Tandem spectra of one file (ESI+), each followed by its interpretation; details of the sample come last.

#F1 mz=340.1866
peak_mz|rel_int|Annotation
340.1862|100|C16H26N3O5+ (precursor)
248.1392|85|C13H18N3O2+ (C3H8O3 lost)
230.1287|70|C13H16N3O+
202.1339|39|C12H16N3+
150.0662|33|C7H8N3O+
220.1442|18|C12H18N3O+
94.0406|13|C4H4N3+
212.1182|12|C13H14N3+
138.0663|12|C6H8N3O+
322.1756|11|C16H24N3O4+ (H2O lost)
140.0455|8|C5H6N3O2+
174.1023|6|C10H12N3+
83.0863|5|C6H11+
55.0552|5|C4H7+
162.1028|5|C9H12N3+
160.0871|4|C9H10N3+
93.0703|4|C7H9+
112.0509|4|C4H6N3O+
81.0705|4|C6H9+
122.0715|3|C6H8N3+
162.0661|3|C8H8N3O+
204.1495|3|
110.0715|3|
96.0562|3|
124.0508|2|
160.1118|2|
146.0715|1|
91.0547|1|
147.0791|1|
173.0946|1|
67.0550|1|
266.1496|1|
Annotation?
Likely formula C16H25N3O5 ([M+H]+, ion C16H26N3O5+). CE 27.5.

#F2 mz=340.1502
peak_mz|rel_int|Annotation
304.1291|100|C15H18N3O4+ (2 H2O lost)
340.1489|64|C15H22N3O6+ (precursor)
274.1183|47|C14H16N3O3+ (CH6O3 lost)
322.1393|19|C15H20N3O5+ (H2O lost)
232.1080|18|C12H14N3O2+
156.0767|17|C6H10N3O2+
131.0494|11|C9H7O+
96.0561|11|C4H6N3+
160.1121|11|C11H14N+
258.1234|9|C14H16N3O2+ (CH6O4 lost)
103.0547|9|C8H7+
107.0494|8|C7H7O+
244.1088|7|C13H14N3O2+ (C2H8O4 lost)
286.1180|6|
84.0561|5|C3H6N3+
120.0810|5|C8H10N+
262.1176|5|
84.0449|4|C4H6NO+
125.0581|4|
138.0656|4|
245.1158|4|
126.0661|3|
228.1121|2|
246.1235|2|
110.0714|2|
166.0857|2|
186.1023|1|
212.1177|1|
208.1081|1|
60.0450|1|
165.0751|1|
200.1190|1|
What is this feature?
Likely formula C15H21N3O6 ([M+H]+, ion C15H22N3O6+). CE 27.5.

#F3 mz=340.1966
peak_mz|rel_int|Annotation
125.0963|100|C8H13O+
97.1018|83|C7H13+
143.1068|73|C8H15O2+
83.0862|29|C6H11+
161.1173|28|C8H17O3+
55.0552|19|C4H7+
85.0290|16|C4H5O2+
114.0918|10|
107.0856|10|C8H11+
152.0566|10|C4H10NO5+
69.0342|9|C4H5O+
86.0970|9|
340.1983|7|C14H30NO8+ (precursor)
81.0706|6|C6H9+
178.0581|6|
67.0551|6|C5H7+
69.0708|6|C5H9+
149.0965|6|C10H13O+
97.0290|3|
167.1065|3|
322.2036|3|
177.0546|2|
55.0186|2|
145.0292|2|
146.0324|2|
324.0877|2|
137.0593|2|
322.1670|2|
87.0445|2|
81.0341|1|
79.0552|1|
105.0705|1|
Which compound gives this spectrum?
Likely formula C14H26O8 ([M+NH4]+, ion C14H30NO8+). Likely class: Fatty Acyls. CE 27.5.

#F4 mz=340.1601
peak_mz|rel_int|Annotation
85.0291|100|C4H5O2+
127.0392|78|C6H7O3+
105.0187|75|C3H5O4+
87.0083|41|C3H3O3+
231.0499|31|
145.0495|30|C6H9O4+
109.0288|29|C6H5O2+
97.0290|28|C5H5O2+
69.0343|27|C4H5O+
209.1646|23|
249.0608|21|
99.0445|16|C5H7O2+
159.0287|14|C6H7O5+
81.0344|13|C5H5O+
114.0916|12|
96.0813|12|
227.1752|10|
322.2487|9|
325.0944|8|
73.0291|7|C3H5O2+
113.1076|6|
61.0293|5|C2H5O2+
340.1584|5|C13H26NO9+ (precursor)
55.0189|5|C3H3O+
305.1231|3|
57.0344|3|
69.0707|3|
213.0396|2|
71.0499|2|
129.0187|2|
143.1063|2|
53.0395|2|
115.0384|2|
147.0290|1|
162.0380|1|
226.1929|1|
What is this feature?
Likely formula C13H22O9 ([M+NH4]+, ion C13H26NO9+). CE 27.5.
Possible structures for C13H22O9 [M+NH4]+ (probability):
  0.11 CCCCOC1OC(COC(=O)CC(=O)O)C(O)C(O)C1O (in silico)
  0.03 CC(C)COC1OC(COC(=O)CC(=O)O)C(O)C(O)C1O (in silico)
  0.86 none of these

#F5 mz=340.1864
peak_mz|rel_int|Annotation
248.1394|100|C13H18N3O2+ (C3H8O3 lost)
340.1866|98|C16H26N3O5+ (precursor)
230.1287|82|C13H16N3O+
202.1337|50|C12H16N3+
150.0666|36|C7H8N3O+
322.1749|31|
220.1443|22|C12H18N3O+
94.0405|19|C4H4N3+
212.1178|16|C13H14N3+
138.0668|15|C6H8N3O+
324.1126|15|
325.1213|12|
87.0446|12|C4H7O2+
114.0916|12|C6H12NO+
124.0759|10|C7H10NO+
140.0453|8|C5H6N3O2+
55.0552|8|C4H7+
296.1164|7|
248.1647|5|C15H22NO2+ (CH4N2O3 lost)
266.1497|5|C13H20N3O3+ (C3H6O2 lost)
112.0509|5|C4H6N3O+
110.0717|4|C5H8N3+
57.0344|4|
310.0982|4|
162.1026|4|
93.0703|4|
174.1032|3|
81.0707|3|
83.0865|3|
96.0814|3|
160.0866|3|
67.0551|2|
122.0715|2|
136.0869|2|
146.1704|2|
294.1200|2|
What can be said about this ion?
Likely formula C16H25N3O5 ([M+H]+, ion C16H26N3O5+). CE 27.5.

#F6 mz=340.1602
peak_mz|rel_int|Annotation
127.0392|100|C6H7O3+
97.0290|70|C5H5O2+
145.0495|65|C6H9O4+
249.0603|56|
85.0291|51|C4H5O2+
231.0499|47|
69.0343|42|C4H5O+
99.0447|33|C5H7O2+
87.0083|33|C3H3O3+
81.0342|30|C5H5O+
105.0188|28|C3H5O4+
71.0500|13|C4H7O+
109.0288|10|C6H5O2+
294.0760|7|
57.0344|6|C3H5O+
87.0447|6|C4H7O2+
136.0620|5|
171.0288|2|
266.0857|2|
83.0131|1|
101.0237|1|
304.9431|1|
55.0110|1|
Which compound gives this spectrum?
Likely formula C13H22O9 ([M+NH4]+, ion C13H26NO9+). CE 27.5.
Possible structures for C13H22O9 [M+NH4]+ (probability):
  0.11 CCCCOC1OC(COC(=O)CC(=O)O)C(O)C(O)C1O (in silico)
  0.03 CC(C)COC1OC(COC(=O)CC(=O)O)C(O)C(O)C1O (in silico)
  0.86 none of these

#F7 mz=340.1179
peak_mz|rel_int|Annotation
340.1180|100|C19H18NO5+ (precursor)
325.0944|40|C18H15NO5+•
324.0865|29|C18H14NO5+ (CH4 lost)
296.0918|25|C17H14NO4+ (C2H4O lost)
310.0708|7|C17H12NO5+ (C2H6 lost)
308.0918|5|C18H14NO4+ (CH4O lost)
70.0659|4|C4H8N+
114.0918|2|
86.0970|2|
263.0702|2|C17H11O3+ (C2H7NO2 lost)
116.0710|1|
130.0866|1|
220.0513|1|
282.0741|1|
227.1402|1|
279.0894|1|
311.0782|1|
96.0816|1|
295.0965|1|
308.1259|1|
322.2495|1|
124.0512|1|
208.1442|1|
211.1427|1|
235.0752|1|
248.1388|1|
307.0808|1|
Which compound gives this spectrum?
Composition C19H18NO5+; not identified further. CE 27.5.

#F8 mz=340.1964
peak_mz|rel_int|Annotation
143.1068|100|C8H15O2+
97.1017|59|C7H13+
85.0291|19|C4H5O2+
127.0391|16|C6H7O3+
161.1174|16|C8H17O3+
125.0963|13|C8H13O+
55.0552|12|C4H7+
148.0473|11|
147.0438|8|C9H7O2+
105.0188|8|C3H5O4+
145.0494|7|C6H9O4+
69.0343|7|C4H5O+
97.0291|6|C5H5O2+
231.0499|4|
109.0289|4|
249.0602|4|
87.0082|4|
178.0577|3|
83.0861|3|
69.0706|2|
70.0658|2|
81.0342|2|
99.0446|2|
177.0545|2|
322.2495|2|
209.1648|2|
323.1439|2|
146.0318|2|
107.0861|1|
What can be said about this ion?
Likely formula C14H26O8 ([M+NH4]+, ion C14H30NO8+). Likely class: Fatty Acyls. CE 27.5.

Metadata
Study organism: Astragalus membranaceus
Instrument: Q Exactive
Dataset: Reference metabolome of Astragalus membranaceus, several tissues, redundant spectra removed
